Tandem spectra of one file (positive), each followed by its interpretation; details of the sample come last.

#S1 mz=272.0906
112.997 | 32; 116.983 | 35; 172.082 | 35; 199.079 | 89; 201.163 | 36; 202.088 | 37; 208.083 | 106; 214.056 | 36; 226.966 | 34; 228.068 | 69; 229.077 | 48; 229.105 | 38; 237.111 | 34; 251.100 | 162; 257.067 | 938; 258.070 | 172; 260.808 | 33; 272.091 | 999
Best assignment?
The ion is C15H14NO4+. Confidence 0.90. It comes off at 4.4 min.

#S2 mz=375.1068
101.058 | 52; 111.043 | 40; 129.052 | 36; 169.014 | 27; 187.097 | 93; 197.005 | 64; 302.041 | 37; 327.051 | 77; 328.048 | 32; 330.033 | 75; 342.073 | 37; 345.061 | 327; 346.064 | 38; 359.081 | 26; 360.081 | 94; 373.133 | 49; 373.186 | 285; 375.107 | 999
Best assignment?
Ion C19H19O8+, likely [M+H]+ of C19H18O8; structure open. Likely class: Flavonoids. Confidence 0.97. It comes off at 5.2 min.
Fragment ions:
- m/z 101.058 C5H9O2+
- m/z 111.043 C6H7O2+
- m/z 129.052 C6H9O3+
- m/z 197.005 C8H5O6+
- m/z 327.051 C17H11O7+ (C2H8O lost)
- m/z 345.061 C17H13O8+ (C2H6 lost)
- m/z 375.107 C19H19O8+ (precursor)

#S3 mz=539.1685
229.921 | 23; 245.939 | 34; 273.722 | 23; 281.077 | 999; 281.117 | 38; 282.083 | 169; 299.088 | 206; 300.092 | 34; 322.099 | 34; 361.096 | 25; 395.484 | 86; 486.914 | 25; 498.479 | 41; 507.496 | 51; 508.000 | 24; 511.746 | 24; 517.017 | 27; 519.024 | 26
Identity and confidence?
The ion is C30H28NaO8+. Confidence 0.99. It comes off at 5.8 min.

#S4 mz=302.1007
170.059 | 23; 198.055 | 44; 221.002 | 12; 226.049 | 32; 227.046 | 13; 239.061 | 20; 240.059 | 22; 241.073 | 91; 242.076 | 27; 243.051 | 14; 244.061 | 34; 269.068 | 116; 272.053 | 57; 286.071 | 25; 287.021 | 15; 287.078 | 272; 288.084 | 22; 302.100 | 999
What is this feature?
Ion C16H16NO5+, likely [M+H]+ of C16H15NO5; structure open. Likely class: Quinolines and derivatives. Confidence 0.96. It comes off at 4.4 min.
Fragment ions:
- m/z 170.059 C11H8NO+
- m/z 198.055 C12H8NO2+
- m/z 226.049 C13H8NO3+ (C3H8O2 lost)
- m/z 244.061 C13H10NO4+ (C3H6O lost)
- m/z 272.053 C14H10NO5+ (C2H6 lost)
- m/z 286.071 C15H12NO5+ (CH4 lost)
- m/z 302.100 C16H16NO5+ (precursor)
Chance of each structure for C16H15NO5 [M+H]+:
- Citpressine I, COc1cc(O)c2c(=O)c3ccc(O)c(OC)c3n(C)c2c1: 15%
- grandisine I, COc1cc(O)c2c(=O)c3ccc(OC)c(O)c3n(C)c2c1: 5%
- none of these: 80%

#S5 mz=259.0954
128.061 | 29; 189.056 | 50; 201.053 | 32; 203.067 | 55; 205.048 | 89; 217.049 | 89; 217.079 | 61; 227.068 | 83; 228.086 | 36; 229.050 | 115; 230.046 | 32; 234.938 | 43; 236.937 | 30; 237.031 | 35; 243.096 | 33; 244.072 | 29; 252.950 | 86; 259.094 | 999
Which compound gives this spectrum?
The ion is C15H15O4+. Confidence 0.97. It comes off at 7.0 min.
Fragment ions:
- m/z 201.053 C12H9O3+ (C3H6O lost)
- m/z 203.067 C12H11O3+ (C3H4O lost)
- m/z 205.048 C11H9O4+ (C4H6 lost)
- m/z 217.049 C12H9O4+ (C3H6 lost)
- m/z 227.068 C14H11O3+ (CH4O lost)
- m/z 229.050 C13H9O4+ (C2H6 lost)
- m/z 259.094 C15H15O4+ (precursor)

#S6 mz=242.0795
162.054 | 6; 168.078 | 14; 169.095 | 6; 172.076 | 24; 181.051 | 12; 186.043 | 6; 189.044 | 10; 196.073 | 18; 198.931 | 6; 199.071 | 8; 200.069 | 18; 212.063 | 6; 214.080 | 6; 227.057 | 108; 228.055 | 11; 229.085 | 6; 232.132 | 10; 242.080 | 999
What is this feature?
Ion C14H12NO3+, likely [M+H]+ of C14H11NO3; structure open. Likely class: Quinolines and derivatives. Confidence 0.94. It comes off at 4.2 min.
Fragment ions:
- m/z 162.054 C9H8NO2+ (C5H4O lost)
- m/z 168.078 C12H10N+ (C2H2O3 lost)
- m/z 172.076 C11H10NO+ (C3H2O2 lost)
- m/z 196.073 C13H10NO+ (CH2O2 lost)
- m/z 200.069 C12H10NO2+ (C2H2O lost)
- m/z 242.080 C14H12NO3+ (precursor)
Chance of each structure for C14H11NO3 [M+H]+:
- 1,3-dihydroxy-N-methylacridone, Cn1c2ccccc2c(=O)c2c(O)cc(O)cc21: 49%
- 3,8-dihydroxy-5-methylphenanthridin-6-one, Cn1c(=O)c2cc(O)ccc2c2ccc(O)cc21: 6%
- 1,3-dihydroxy-8-methyl-10H-acridin-9-one, Cc1cccc2[nH]c3cc(O)cc(O)c3c(=O)c12: 5%
- none of these: 40%

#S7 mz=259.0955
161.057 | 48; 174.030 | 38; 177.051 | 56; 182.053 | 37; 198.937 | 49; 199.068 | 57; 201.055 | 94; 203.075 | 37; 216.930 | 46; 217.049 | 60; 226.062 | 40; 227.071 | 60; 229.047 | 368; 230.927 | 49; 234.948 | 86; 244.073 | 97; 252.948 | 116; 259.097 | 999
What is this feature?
The ion is C15H15O4+. Confidence 0.98. It comes off at 7.3 min.
Fragment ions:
- m/z 161.057 C10H9O2+ (C5H6O2 lost)
- m/z 201.055 C12H9O3+ (C3H6O lost)
- m/z 217.049 C12H9O4+ (C3H6 lost)
- m/z 227.071 C14H11O3+ (CH4O lost)
- m/z 229.047 C13H9O4+ (C2H6 lost)
- m/z 259.097 C15H15O4+ (precursor)
Chance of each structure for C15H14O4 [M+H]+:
- 5-Methoxyseselin, COc1cc2c(c3oc(=O)ccc13)C=CC(C)(C)O2: 10%
- COc1c2c(c(OC)c3c(O)cccc13)C(=O)CC2: 6%
- none of these: 84%

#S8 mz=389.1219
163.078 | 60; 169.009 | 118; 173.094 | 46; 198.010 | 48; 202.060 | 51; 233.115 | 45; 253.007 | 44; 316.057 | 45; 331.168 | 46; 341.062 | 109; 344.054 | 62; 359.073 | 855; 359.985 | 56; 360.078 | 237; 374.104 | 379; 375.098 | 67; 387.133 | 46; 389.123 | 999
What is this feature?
Ion C20H21O8+, likely [M+H]+ of C20H20O8; structure open. Likely class: Flavonoids. Confidence 0.90. It comes off at 4.4 min.
Fragment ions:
- m/z 173.094 C12H13O+
- m/z 233.115 C14H17O3+
- m/z 341.062 C18H13O7+ (C2H8O lost)
- m/z 359.073 C18H15O8+ (C2H6 lost)
- m/z 389.123 C20H21O8+ (precursor)

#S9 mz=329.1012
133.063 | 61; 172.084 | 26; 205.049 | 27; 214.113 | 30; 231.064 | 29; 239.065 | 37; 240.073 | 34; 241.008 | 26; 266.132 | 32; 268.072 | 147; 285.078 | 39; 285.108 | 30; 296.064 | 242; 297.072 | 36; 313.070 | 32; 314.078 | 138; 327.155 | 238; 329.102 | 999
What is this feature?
Ion C18H17O6+, likely [M+H]+ of C18H16O6; structure open. Likely class: Flavonoids. Confidence 0.91. It comes off at 4.4 min.
Fragment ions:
- m/z 133.063 C9H9O+
- m/z 205.049 C11H9O4+
- m/z 231.064 C13H11O4+ (C5H6O2 lost)
- m/z 285.108 C17H17O4+ (CO2 lost)
- m/z 297.072 C17H13O5+ (CH4O lost)
- m/z 313.070 C17H13O6+ (CH4 lost)
- m/z 329.102 C18H17O6+ (precursor)

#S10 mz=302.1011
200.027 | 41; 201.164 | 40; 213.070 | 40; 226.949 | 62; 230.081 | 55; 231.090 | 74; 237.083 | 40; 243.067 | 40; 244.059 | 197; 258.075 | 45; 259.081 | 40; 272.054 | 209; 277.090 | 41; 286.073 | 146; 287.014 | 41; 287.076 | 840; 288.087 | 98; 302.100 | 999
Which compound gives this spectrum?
Ion C16H16NO5+, likely [M+H]+ of C16H15NO5; structure open. Confidence 0.94. It comes off at 4.9 min.
Fragment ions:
- m/z 230.081 C13H12NO3+ (C3H4O2 lost)
- m/z 244.059 C13H10NO4+ (C3H6O lost)
- m/z 258.075 C14H12NO4+ (C2H4O lost)
- m/z 272.054 C14H10NO5+ (C2H6 lost)
- m/z 288.087 C15H14NO5+ (CH2 lost)
- m/z 302.100 C16H16NO5+ (precursor)
Chance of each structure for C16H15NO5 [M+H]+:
- Citpressine I, COc1cc(O)c2c(=O)c3ccc(O)c(OC)c3n(C)c2c1: 32%
- grandisine I, COc1cc(O)c2c(=O)c3ccc(OC)c(O)c3n(C)c2c1: 9%
- none of these: 59%

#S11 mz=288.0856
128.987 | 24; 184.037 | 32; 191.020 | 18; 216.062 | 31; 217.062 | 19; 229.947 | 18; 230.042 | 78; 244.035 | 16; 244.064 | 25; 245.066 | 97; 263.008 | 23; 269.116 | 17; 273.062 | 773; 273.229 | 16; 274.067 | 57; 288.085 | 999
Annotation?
Ion C15H14NO5+, likely [M+H]+ of C15H13NO5; structure open. Confidence 0.96. It comes off at 4.2 min.
Fragment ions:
- m/z 184.037 C11H6NO2+
- m/z 216.062 C12H10NO3+ (C3H4O2 lost)
- m/z 230.042 C12H8NO4+ (C3H6O lost)
- m/z 288.085 C15H14NO5+ (precursor)

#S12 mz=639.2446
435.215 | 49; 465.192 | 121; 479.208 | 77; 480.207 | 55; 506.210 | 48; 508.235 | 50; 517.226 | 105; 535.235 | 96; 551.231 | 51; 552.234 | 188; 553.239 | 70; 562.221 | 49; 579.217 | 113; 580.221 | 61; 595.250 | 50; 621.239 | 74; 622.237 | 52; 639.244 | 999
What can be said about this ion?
Ion C35H35N4O8+, likely [M+H]+ of C35H34N4O8; structure open. Confidence 0.90. It comes off at 8.5 min.
Fragment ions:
- m/z 579.217 C33H31N4O6+ (C2H4O2 lost)
- m/z 595.250 C34H35N4O6+ (CO2 lost)
- m/z 639.244 C35H35N4O8+ (precursor)

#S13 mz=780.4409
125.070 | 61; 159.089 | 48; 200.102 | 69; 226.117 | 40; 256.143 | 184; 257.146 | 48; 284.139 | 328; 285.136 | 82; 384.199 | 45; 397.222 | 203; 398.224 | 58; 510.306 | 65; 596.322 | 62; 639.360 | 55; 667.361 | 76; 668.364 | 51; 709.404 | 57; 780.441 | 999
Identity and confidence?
Ion C39H58N9O8+, likely [M+H]+ of C39H57N9O8; structure open. Likely class: Carboxylic acids and derivatives. Confidence 0.96. It comes off at 4.7 min.
Fragment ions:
- m/z 125.070 C6H9N2O+
- m/z 159.089 C10H11N2+
- m/z 200.102 C8H14N3O3+
- m/z 780.441 C39H58N9O8+ (precursor)

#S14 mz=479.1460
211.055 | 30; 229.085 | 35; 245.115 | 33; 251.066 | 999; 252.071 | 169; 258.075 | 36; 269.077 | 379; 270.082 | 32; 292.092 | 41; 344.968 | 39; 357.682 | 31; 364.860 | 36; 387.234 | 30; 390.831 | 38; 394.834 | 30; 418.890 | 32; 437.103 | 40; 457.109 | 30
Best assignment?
The ion is C28H24NaO6+. Confidence 0.99. It comes off at 5.4 min.

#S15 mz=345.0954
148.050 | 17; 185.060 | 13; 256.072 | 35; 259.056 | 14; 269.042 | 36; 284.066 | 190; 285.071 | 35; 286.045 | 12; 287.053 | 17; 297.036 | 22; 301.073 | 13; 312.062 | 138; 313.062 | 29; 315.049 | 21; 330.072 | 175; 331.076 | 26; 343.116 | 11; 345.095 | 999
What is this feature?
Ion C18H17O7+, likely [M+H]+ of C18H16O7; structure open. Likely class: Flavonoids. Confidence 1.00. It comes off at 4.9 min.
Fragment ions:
- m/z 185.060 C12H9O2+
- m/z 259.056 C14H11O5+ (C4H6O2 lost)
- m/z 269.042 C15H9O5+ (C3H8O2 lost)
- m/z 287.053 C15H11O6+ (C3H6O lost)
- m/z 297.036 C16H9O6+ (C2H8O lost)
- m/z 315.049 C16H11O7+ (C2H6 lost)
- m/z 345.095 C18H17O7+ (precursor)
Chance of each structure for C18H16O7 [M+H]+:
- Cirsilineol, COc1cc(-c2cc(=O)c3c(O)c(OC)c(OC)cc3o2)ccc1O: 50%
- Eupatorin, COc1ccc(-c2cc(=O)c3c(O)c(OC)c(OC)cc3o2)cc1O: 31%
- none of these: 19%

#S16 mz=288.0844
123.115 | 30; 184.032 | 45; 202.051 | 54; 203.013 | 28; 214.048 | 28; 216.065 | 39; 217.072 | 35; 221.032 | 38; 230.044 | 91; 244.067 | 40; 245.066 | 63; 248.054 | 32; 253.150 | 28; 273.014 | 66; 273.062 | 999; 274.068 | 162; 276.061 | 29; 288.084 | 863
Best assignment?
Ion C15H14NO5+, likely [M+H]+ of C15H13NO5; structure open. Confidence 0.95. It comes off at 4.2 min.
Fragment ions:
- m/z 202.051 C11H8NO3+ (C4H6O2 lost)
- m/z 230.044 C12H8NO4+ (C3H6O lost)
- m/z 288.084 C15H14NO5+ (precursor)

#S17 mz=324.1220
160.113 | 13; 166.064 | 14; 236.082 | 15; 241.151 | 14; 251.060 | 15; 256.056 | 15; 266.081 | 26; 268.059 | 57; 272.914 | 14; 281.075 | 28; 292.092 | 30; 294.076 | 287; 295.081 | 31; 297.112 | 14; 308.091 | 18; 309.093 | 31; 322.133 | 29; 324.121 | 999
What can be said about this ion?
The ion is C19H18NO4+. Confidence 1.00. It comes off at 6.6 min.
Fragment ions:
- m/z 166.064 C12H8N+
- m/z 256.056 C14H10NO4+ (C5H8 lost)
- m/z 266.081 C16H12NO3+ (C3H6O lost)
- m/z 268.059 C15H10NO4+ (C4H8 lost)
- m/z 281.075 C17H13O4+ (C2H5N lost)
- m/z 292.092 C18H14NO3+ (CH4O lost)
- m/z 294.076 C17H12NO4+ (C2H6 lost)
- m/z 297.112 C18H17O4+ (HCN lost)
- m/z 308.091 C18H14NO4+ (CH4 lost)
- m/z 324.121 C19H18NO4+ (precursor)

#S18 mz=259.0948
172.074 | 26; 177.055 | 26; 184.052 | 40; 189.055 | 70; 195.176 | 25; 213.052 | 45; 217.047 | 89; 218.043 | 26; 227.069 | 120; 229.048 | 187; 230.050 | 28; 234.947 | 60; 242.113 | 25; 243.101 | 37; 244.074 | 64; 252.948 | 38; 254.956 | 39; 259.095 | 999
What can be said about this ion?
The ion is C15H15O4+. Confidence 0.97. It comes off at 4.2 min.
Fragment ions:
- m/z 177.055 C10H9O3+ (C5H6O lost)
- m/z 189.055 C11H9O3+ (C4H6O lost)
- m/z 213.052 C13H9O3+ (C2H6O lost)
- m/z 217.047 C12H9O4+ (C3H6 lost)
- m/z 227.069 C14H11O3+ (CH4O lost)
- m/z 229.048 C13H9O4+ (C2H6 lost)
- m/z 259.095 C15H15O4+ (precursor)
Chance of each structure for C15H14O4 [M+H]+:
- 5-Methoxyseselin, COc1cc2c(c3oc(=O)ccc13)C=CC(C)(C)O2: 9%
- Xanthoxyletin, COc1c2c(cc3oc(=O)ccc13)OC(C)(C)C=C2: 7%
- Alloxanthoxyletin, COc1cc2oc(=O)ccc2c2c1C=CC(C)(C)O2: 5%
- none of these: 79%

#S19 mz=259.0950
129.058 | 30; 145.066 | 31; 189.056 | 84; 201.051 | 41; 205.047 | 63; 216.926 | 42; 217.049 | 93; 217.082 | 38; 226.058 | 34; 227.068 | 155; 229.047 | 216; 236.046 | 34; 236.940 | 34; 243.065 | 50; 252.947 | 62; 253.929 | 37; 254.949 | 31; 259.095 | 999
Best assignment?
The ion is C15H15O4+. Confidence 0.99. It comes off at 6.0 min.
Fragment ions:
- m/z 201.051 C12H9O3+ (C3H6O lost)
- m/z 205.047 C11H9O4+ (C4H6 lost)
- m/z 217.049 C12H9O4+ (C3H6 lost)
- m/z 217.082 C13H13O3+ (C2H2O lost)
- m/z 227.068 C14H11O3+ (CH4O lost)
- m/z 229.047 C13H9O4+ (C2H6 lost)
- m/z 243.065 C14H11O4+ (CH4 lost)
- m/z 259.095 C15H15O4+ (precursor)

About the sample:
Source: Citrus sinensis
Acquired on: maXis 4G
Preparation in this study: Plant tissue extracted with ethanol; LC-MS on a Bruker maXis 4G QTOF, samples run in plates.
Strain: Valencia
Hlb disease rating: 5
Material: Budwood
Genotype: rootstock: Swingle
Dataset: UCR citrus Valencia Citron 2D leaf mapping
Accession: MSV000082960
